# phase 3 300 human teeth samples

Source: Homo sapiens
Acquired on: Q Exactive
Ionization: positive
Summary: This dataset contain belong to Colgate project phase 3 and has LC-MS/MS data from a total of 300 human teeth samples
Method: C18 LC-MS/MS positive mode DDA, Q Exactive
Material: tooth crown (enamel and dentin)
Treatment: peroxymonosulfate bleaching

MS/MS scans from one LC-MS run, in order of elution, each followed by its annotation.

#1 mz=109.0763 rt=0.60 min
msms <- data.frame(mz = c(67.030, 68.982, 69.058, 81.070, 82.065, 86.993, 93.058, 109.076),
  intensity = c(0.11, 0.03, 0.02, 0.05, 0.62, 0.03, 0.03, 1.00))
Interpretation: Composition C6H9N2+; not identified further.
Peaks: 109.076: precursor | 82.065: C5H8N+ | 67.030: C3H3N2+

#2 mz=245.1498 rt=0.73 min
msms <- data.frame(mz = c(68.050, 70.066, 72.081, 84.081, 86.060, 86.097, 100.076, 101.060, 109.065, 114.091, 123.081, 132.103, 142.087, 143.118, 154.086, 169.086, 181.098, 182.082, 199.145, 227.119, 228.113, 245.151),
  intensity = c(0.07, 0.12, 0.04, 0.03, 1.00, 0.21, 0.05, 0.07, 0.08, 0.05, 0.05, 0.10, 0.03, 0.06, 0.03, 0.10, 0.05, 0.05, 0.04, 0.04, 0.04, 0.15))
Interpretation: Likely formula C11H20N2O4 ([M+H]+, ion C11H21N2O4+). Class: Carboxylic acids and derivatives.
Peaks: 245.151: precursor | 199.145: C10H19N2O2+ | 182.082: C9H12NO3+ | 181.098: C9H13N2O2+ | 169.086: C9H13O3+ | 143.118: C7H15N2O+ | 132.103: C6H14NO2+ | 114.091: C6H12NO+ | 109.065: C7H9O+ | 101.060: C5H9O2+ | 100.076: C5H10NO+ | 86.097: C5H12N+ | 86.060: C4H8NO+ | 70.066: C4H8N+ | 68.050: C4H6N+

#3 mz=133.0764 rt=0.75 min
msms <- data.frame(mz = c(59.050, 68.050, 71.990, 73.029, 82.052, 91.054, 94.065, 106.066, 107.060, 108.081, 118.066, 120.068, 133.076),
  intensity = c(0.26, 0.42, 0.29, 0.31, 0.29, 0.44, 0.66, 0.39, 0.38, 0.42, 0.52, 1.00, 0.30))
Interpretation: Ion formula probably C8H9N2+.
Peaks: 133.076: precursor | 120.068: C7H8N2+• | 107.060: C6H7N2+ | 106.066: C7H8N+ | 94.065: C6H8N+ | 91.054: C7H7+ | 68.050: C4H6N+

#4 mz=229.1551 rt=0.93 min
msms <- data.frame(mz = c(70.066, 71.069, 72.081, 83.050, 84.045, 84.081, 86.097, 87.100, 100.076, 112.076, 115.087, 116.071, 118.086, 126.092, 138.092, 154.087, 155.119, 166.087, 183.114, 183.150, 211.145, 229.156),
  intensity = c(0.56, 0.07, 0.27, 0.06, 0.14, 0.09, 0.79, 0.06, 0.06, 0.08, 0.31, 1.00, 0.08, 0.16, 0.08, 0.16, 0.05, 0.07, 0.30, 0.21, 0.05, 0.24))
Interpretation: Likely formula C11H20N2O3 ([M+H]+, ion C11H21N2O3+). Class: Carboxylic acids and derivatives.
Ranked candidates for C11H20N2O3 [M+H]+: Leucylproline, CC(C)CC(N)C(=O)N1CCCC1C(=O)O 15% | something else 85%
Peaks: 229.156: precursor | 211.145: C11H19N2O2+ | 183.150: C10H19N2O+ | 183.114: C9H15N2O2+ | 166.087: C9H12NO2+ | 155.119: C8H15N2O+ | 154.087: C8H12NO2+ | 138.092: C8H12NO+ | 126.092: C7H12NO+ | 118.086: C5H12NO2+ | 116.071: C5H10NO2+ | 115.087: C5H11N2O+ | 112.076: C6H10NO+ | 100.076: C5H10NO+ | 86.097: C5H12N+ | 84.081: C5H10N+ | 84.045: C4H6NO+ | 83.050: C5H7O+ | 72.081: C4H10N+ | 70.066: C4H8N+

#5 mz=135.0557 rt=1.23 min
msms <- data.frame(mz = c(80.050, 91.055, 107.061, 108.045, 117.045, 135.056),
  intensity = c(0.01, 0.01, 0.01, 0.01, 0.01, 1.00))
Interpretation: Likely formula C7H6N2O ([M+H]+, ion C7H7N2O+).
Peaks: 135.056: precursor | 117.045: C7H5N2+ | 108.045: C6H6NO+ | 107.061: C6H7N2+ | 80.050: C5H6N+

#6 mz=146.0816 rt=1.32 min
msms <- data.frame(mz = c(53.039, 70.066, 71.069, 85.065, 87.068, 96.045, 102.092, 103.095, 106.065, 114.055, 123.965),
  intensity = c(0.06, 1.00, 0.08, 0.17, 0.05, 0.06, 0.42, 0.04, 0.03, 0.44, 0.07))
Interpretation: Not annotated.

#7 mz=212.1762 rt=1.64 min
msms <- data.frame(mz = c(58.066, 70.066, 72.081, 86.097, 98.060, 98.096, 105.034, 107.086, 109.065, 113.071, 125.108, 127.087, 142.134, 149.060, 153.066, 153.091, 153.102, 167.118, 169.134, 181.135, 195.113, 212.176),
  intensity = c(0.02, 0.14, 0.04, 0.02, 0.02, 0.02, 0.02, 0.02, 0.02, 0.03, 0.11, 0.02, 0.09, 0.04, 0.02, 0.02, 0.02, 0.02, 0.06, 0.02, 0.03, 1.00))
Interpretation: Ion formula probably C11H22N3O+.
Peaks: 212.176: precursor | 181.135: C10H17N2O+ | 169.134: C9H17N2O+ | 167.118: C9H15N2O+ | 153.102: C8H13N2O+ | 142.134: C7H16N3+ | 127.087: C6H11N2O+ | 125.108: C7H13N2+ | 113.071: C5H9N2O+ | 109.065: C7H9O+ | 107.086: C8H11+ | 105.034: C7H5O+ | 98.096: C6H12N+ | 98.060: C5H8NO+ | 86.097: C5H12N+ | 72.081: C4H10N+ | 70.066: C4H8N+ | 58.066: C3H8N+

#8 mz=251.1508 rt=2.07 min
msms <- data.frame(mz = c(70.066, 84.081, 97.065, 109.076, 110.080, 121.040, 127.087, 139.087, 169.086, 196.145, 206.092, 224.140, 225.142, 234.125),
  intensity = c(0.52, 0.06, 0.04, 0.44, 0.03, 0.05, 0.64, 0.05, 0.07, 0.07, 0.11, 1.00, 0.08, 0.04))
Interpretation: Ion formula probably C12H19N4O2+. Class: Carboxylic acids and derivatives.
Peaks: 234.125: C12H16N3O2+ | 224.140: C11H18N3O2+ | 206.092: C10H12N3O2+ | 196.145: C10H18N3O+ | 139.087: C7H11N2O+ | 127.087: C6H11N2O+ | 121.040: C6H5N2O+ | 109.076: C6H9N2+ | 84.081: C5H10N+ | 70.066: C4H8N+

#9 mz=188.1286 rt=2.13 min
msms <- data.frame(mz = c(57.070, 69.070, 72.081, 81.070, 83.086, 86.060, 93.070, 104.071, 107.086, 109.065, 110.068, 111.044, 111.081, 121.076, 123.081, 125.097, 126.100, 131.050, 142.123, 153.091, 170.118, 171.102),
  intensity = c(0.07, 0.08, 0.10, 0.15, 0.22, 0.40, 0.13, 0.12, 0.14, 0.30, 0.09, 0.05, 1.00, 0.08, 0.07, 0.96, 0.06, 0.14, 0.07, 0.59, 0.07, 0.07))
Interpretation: Not annotated.

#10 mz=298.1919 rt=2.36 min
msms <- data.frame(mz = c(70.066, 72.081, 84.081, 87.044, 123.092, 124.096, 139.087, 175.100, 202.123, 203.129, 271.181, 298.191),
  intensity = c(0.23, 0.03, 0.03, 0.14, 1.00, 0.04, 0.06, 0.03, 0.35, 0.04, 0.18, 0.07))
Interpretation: Ion formula probably C18H24N3O+.
Peaks: 298.191: precursor | 271.181: C17H23N2O+ | 202.123: C13H16NO+ | 139.087: C7H11N2O+ | 70.066: C4H8N+

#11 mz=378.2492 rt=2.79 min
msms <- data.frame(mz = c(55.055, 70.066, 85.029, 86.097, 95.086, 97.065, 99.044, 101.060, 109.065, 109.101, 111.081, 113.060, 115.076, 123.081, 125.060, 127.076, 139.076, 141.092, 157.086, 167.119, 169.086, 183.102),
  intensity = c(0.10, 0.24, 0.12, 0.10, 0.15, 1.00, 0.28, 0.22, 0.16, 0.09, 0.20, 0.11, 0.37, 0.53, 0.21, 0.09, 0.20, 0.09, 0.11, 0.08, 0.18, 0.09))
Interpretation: Composition C18H36NO7+; not identified further.
Peaks: 183.102: C10H15O3+ | 169.086: C9H13O3+ | 157.086: C8H13O3+ | 141.092: C8H13O2+ | 139.076: C8H11O2+ | 127.076: C7H11O2+ | 125.060: C7H9O2+ | 115.076: C6H11O2+ | 113.060: C6H9O2+ | 111.081: C7H11O+ | 109.101: C8H13+ | 109.065: C7H9O+ | 101.060: C5H9O2+ | 99.044: C5H7O2+ | 97.065: C6H9O+ | 95.086: C7H11+ | 85.029: C4H5O2+ | 55.055: C4H7+

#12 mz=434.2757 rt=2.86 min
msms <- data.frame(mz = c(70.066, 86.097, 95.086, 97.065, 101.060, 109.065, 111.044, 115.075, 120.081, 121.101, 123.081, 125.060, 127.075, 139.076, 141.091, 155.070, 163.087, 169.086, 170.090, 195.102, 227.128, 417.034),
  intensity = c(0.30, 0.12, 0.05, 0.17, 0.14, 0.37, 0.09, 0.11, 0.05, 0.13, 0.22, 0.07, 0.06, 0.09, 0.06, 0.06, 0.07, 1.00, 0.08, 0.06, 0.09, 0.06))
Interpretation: Composition C21H40NO8+; not identified further.
Peaks: 227.128: C12H19O4+ | 195.102: C11H15O3+ | 169.086: C9H13O3+ | 155.070: C8H11O3+ | 141.091: C8H13O2+ | 139.076: C8H11O2+ | 127.075: C7H11O2+ | 125.060: C7H9O2+ | 121.101: C9H13+ | 115.075: C6H11O2+ | 111.044: C6H7O2+ | 109.065: C7H9O+ | 101.060: C5H9O2+ | 97.065: C6H9O+ | 95.086: C7H11+

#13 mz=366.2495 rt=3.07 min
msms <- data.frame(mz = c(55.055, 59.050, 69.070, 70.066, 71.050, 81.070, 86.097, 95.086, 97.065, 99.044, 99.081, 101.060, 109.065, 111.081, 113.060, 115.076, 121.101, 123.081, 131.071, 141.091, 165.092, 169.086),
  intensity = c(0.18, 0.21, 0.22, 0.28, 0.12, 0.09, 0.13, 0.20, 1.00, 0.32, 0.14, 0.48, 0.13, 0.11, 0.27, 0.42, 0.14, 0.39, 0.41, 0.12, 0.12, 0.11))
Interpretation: Composition C17H36NO7+; not identified further.
Peaks: 169.086: C9H13O3+ | 165.092: C10H13O2+ | 141.091: C8H13O2+ | 131.071: C6H11O3+ | 121.101: C9H13+ | 115.076: C6H11O2+ | 113.060: C6H9O2+ | 111.081: C7H11O+ | 109.065: C7H9O+ | 101.060: C5H9O2+ | 99.081: C6H11O+ | 99.044: C5H7O2+ | 97.065: C6H9O+ | 95.086: C7H11+ | 81.070: C6H9+ | 71.050: C4H7O+ | 69.070: C5H9+ | 59.050: C3H7O+ | 55.055: C4H7+

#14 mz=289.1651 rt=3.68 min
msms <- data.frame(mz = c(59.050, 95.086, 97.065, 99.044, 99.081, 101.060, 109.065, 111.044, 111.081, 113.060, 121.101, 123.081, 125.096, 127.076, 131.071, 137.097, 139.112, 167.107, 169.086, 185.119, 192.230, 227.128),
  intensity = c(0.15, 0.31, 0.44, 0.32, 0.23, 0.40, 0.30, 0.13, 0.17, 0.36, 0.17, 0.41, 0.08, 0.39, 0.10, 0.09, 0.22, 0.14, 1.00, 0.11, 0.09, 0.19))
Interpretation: Composition C14H25O6+; not identified further.
Peaks: 227.128: C12H19O4+ | 169.086: C9H13O3+ | 167.107: C10H15O2+ | 139.112: C9H15O+ | 137.097: C9H13O+ | 131.071: C6H11O3+ | 127.076: C7H11O2+ | 125.096: C8H13O+ | 121.101: C9H13+ | 113.060: C6H9O2+ | 111.081: C7H11O+ | 111.044: C6H7O2+ | 109.065: C7H9O+ | 101.060: C5H9O2+ | 99.081: C6H11O+ | 99.044: C5H7O2+ | 97.065: C6H9O+ | 95.086: C7H11+ | 59.050: C3H7O+

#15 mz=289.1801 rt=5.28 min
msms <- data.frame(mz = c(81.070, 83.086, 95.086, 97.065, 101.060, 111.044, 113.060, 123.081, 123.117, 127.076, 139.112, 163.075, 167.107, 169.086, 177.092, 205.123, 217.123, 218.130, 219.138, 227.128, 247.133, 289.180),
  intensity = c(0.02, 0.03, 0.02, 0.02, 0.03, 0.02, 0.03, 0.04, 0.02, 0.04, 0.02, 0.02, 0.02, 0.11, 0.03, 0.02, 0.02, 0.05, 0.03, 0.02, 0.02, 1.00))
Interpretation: Composition C18H25O3+; not identified further.
Peaks: 289.180: precursor | 247.133: C15H19O3+ | 219.138: C14H19O2+ | 217.123: C14H17O2+ | 205.123: C13H17O2+ | 177.092: C11H13O2+ | 169.086: C9H13O3+ | 167.107: C10H15O2+ | 163.075: C10H11O2+ | 139.112: C9H15O+ | 127.076: C7H11O2+ | 123.117: C9H15+ | 113.060: C6H9O2+ | 111.044: C6H7O2+ | 101.060: C5H9O2+ | 97.065: C6H9O+ | 95.086: C7H11+ | 83.086: C6H11+ | 81.070: C6H9+

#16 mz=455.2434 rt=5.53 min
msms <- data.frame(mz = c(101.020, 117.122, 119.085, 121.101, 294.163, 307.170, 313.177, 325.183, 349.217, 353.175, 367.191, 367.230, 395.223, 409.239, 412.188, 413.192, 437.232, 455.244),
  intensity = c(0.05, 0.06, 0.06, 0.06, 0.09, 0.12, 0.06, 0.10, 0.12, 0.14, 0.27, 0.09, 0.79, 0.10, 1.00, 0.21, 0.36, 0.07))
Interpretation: Composition C27H35O6+; not identified further.
Peaks: 455.244: precursor | 437.232: C27H33O5+ | 412.188: C24H28O6+• | 409.239: C26H33O4+ | 395.223: C25H31O4+ | 367.191: C23H27O4+ | 353.175: C22H25O4+ | 349.217: C24H29O2+ | 307.170: C21H23O2+ | 121.101: C9H13+ | 119.085: C9H11+

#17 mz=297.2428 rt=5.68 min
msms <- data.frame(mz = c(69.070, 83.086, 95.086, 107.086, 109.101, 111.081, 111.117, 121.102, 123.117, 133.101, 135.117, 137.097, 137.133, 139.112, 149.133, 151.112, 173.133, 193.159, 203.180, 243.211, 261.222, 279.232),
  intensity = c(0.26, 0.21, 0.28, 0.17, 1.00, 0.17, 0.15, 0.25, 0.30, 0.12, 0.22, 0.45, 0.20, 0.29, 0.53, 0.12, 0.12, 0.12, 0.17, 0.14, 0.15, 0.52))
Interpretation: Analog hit: FA 16:1 | [M+H]+ | delta +42.0106 | +C2H2O. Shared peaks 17, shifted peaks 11. Formula C18H32O3, [M+H]+. The scaffold is a hypothesis.
Peaks: 279.232: C18H31O2+ | 261.222: C18H29O+ | 193.159: C13H21O+ | 151.112: C10H15O+ | 149.133: C11H17+ | 139.112: C9H15O+ | 137.133: C10H17+ | 137.097: C9H13O+ | 135.117: C10H15+ | 123.117: C9H15+ | 121.102: C9H13+ | 111.117: C8H15+ | 111.081: C7H11O+ | 109.101: C8H13+ | 107.086: C8H11+ | 95.086: C7H11+ | 83.086: C6H11+ | 69.070: C5H9+
